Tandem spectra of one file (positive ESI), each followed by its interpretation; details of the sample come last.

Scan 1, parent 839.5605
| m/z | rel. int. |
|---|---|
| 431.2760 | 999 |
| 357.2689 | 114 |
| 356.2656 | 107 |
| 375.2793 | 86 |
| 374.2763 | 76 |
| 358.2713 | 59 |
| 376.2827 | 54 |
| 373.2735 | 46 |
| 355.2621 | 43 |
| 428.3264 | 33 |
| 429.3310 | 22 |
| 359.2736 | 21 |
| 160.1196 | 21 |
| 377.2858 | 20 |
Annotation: Tentative composition C48H80NaO10+. Likely class: Steroids and steroid derivatives. Retention time: 6.2 min.
Assigned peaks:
  373.2735 C24H37O3+
  431.2760 C24H40NaO5+

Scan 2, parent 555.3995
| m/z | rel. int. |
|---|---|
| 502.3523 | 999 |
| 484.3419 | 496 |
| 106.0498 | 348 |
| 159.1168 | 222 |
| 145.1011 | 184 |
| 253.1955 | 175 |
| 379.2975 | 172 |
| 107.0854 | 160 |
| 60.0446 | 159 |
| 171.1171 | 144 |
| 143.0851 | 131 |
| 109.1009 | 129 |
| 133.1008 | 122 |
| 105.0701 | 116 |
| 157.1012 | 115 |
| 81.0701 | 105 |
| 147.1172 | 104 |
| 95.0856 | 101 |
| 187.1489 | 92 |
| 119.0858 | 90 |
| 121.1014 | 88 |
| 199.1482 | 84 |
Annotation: Level 3: related to the [M+NH4]+ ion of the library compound, CCC1C(O)C2C(CC(O)C3(C)C(C(C)CC(C)C(=O)O)CCC23)C2(C)CCC(O)CC12, with +C3H5NO2 (+87.0320 Da). So [M+NH4]+ of C30H51NO7. The scaffold is a hypothesis. Retention time: 6.3 min.
Assigned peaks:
  81.0701 C6H9+
  95.0856 C7H11+
  105.0701 C8H9+
  107.0854 C8H11+
  109.1009 C8H13+
  119.0858 C9H11+
  121.1014 C9H13+
  133.1008 C10H13+
  143.0851 C11H11+
  145.1011 C11H13+
  147.1172 C11H15+
  157.1012 C12H13+
  159.1168 C12H15+
  171.1171 C13H15+
  187.1489 C14H19+
  199.1482 C15H19+
  253.1955 C19H25+
  484.3419 C30H46NO4+ loss of H9NO3
  502.3523 C30H48NO5+ loss of 2 H2O + NH3

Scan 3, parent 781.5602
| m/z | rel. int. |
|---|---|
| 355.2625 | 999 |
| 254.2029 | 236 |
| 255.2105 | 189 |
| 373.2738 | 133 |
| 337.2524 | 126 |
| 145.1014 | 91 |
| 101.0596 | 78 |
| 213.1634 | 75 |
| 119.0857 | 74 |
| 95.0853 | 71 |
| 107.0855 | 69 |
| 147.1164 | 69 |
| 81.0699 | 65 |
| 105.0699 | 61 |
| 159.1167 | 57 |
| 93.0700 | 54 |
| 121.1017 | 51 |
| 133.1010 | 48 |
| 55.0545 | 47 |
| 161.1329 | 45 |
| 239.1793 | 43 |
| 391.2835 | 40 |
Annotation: Ion formula C48H77O8+; adduct and structure open. Likely class: Steroids and steroid derivatives. Retention time: 6.4 min.
Assigned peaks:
  55.0545 C4H7+
  81.0699 C6H9+
  93.0700 C7H9+
  95.0853 C7H11+
  101.0596 C5H9O2+
  105.0699 C8H9+
  107.0855 C8H11+
  119.0857 C9H11+
  121.1017 C9H13+
  133.1010 C10H13+
  145.1014 C11H13+
  147.1164 C11H15+
  159.1167 C12H15+
  161.1329 C12H17+
  213.1634 C16H21+
  239.1793 C18H23+
  254.2029 C19H26+•
  255.2105 C19H27+
  337.2524 C24H33O+
  355.2625 C24H35O2+
  373.2738 C24H37O3+
  391.2835 C24H39O4+
Possible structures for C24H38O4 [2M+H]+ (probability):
  Apocholic acid, CC(CCC(=O)O)C1CCC2=C3CCC4CC(O)CCC4(C)C3CC(O)C21C: 0.30
  7alpha,12alpha-Dihydroxy-5beta-chol-3-en-24-oic Acid, CC(CCC(=O)O)C1CCC2C3C(O)CC4C=CCCC4(C)C3CC(O)C12C: 0.04
  something else: 0.66

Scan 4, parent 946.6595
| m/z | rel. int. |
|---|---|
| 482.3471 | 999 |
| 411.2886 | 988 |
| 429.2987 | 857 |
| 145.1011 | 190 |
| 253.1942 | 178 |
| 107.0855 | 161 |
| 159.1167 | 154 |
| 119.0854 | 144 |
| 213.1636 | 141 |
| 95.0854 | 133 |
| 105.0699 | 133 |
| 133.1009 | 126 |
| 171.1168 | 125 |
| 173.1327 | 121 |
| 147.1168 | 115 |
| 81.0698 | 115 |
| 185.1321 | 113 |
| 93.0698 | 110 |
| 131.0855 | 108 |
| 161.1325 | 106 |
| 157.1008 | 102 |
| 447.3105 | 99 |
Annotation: Ion C54H92NO12+, likely [2M+NH4]+ of C27H44O6; structure open. Likely class: Steroids and steroid derivatives. This ion alone may not settle the call. Retention time: 6.5 min.
Assigned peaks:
  81.0698 C6H9+
  93.0698 C7H9+
  95.0854 C7H11+
  105.0699 C8H9+
  107.0855 C8H11+
  119.0854 C9H11+
  131.0855 C10H11+
  133.1009 C10H13+
  145.1011 C11H13+
  147.1168 C11H15+
  157.1008 C12H13+
  159.1167 C12H15+
  161.1325 C12H17+
  171.1168 C13H15+
  173.1327 C13H17+
  185.1321 C14H17+
  213.1636 C16H21+
  253.1942 C19H25+
  411.2886 C27H39O3+
  429.2987 C27H41O4+
  447.3105 C27H43O5+
  482.3471 C27H48NO6+

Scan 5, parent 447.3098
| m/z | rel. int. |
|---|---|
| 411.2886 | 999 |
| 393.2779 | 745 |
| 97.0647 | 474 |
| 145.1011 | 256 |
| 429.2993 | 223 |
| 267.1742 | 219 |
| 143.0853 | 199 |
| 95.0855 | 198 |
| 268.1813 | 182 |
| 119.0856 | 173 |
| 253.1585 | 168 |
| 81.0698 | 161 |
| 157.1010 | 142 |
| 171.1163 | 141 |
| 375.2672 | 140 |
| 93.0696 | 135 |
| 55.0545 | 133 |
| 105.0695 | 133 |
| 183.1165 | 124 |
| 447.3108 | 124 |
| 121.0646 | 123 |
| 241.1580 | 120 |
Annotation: Ion C27H43O5+, likely [M+H]+ of C27H42O5; structure open. Likely class: Steroids and steroid derivatives. Retention time: 6.5 min.
Assigned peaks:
  55.0545 C4H7+
  81.0698 C6H9+
  93.0696 C7H9+
  95.0855 C7H11+
  97.0647 C6H9O+
  105.0695 C8H9+
  119.0856 C9H11+
  121.0646 C8H9O+
  143.0853 C11H11+
  145.1011 C11H13+
  157.1010 C12H13+
  171.1163 C13H15+
  183.1165 C14H15+
  241.1580 C17H21O+
  268.1813 C19H24O+•
  375.2672 C27H35O+ loss of H8O4
  393.2779 C27H37O2+ loss of 3 H2O
  411.2886 C27H39O3+ loss of 2 H2O
  429.2993 C27H41O4+ loss of H2O
  447.3108 C27H43O5+ precursor
Possible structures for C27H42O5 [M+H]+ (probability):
  7alpha,12alpha-dihydroxy-3-oxocholest-4-en-27-oic acid, CC(CCCC(C)C1CCC2C3C(O)CC4=CC(=O)CCC4(C)C3CC(O)C12C)C(=O)O: 0.35
  CC(CCC(O)C(C)C(=O)O)C1CCC2C3C(O)CC4=CC(=O)CCC4(C)C3CCC12C: 0.07
  something else: 0.58

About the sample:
Organism or sample type: Mus musculus
Instrument: Q Exactive
This injection: extract: 70% methanol; genotype: Baat knockout; material: gallbladder
Dataset: BAAT knockout mouse metabolome
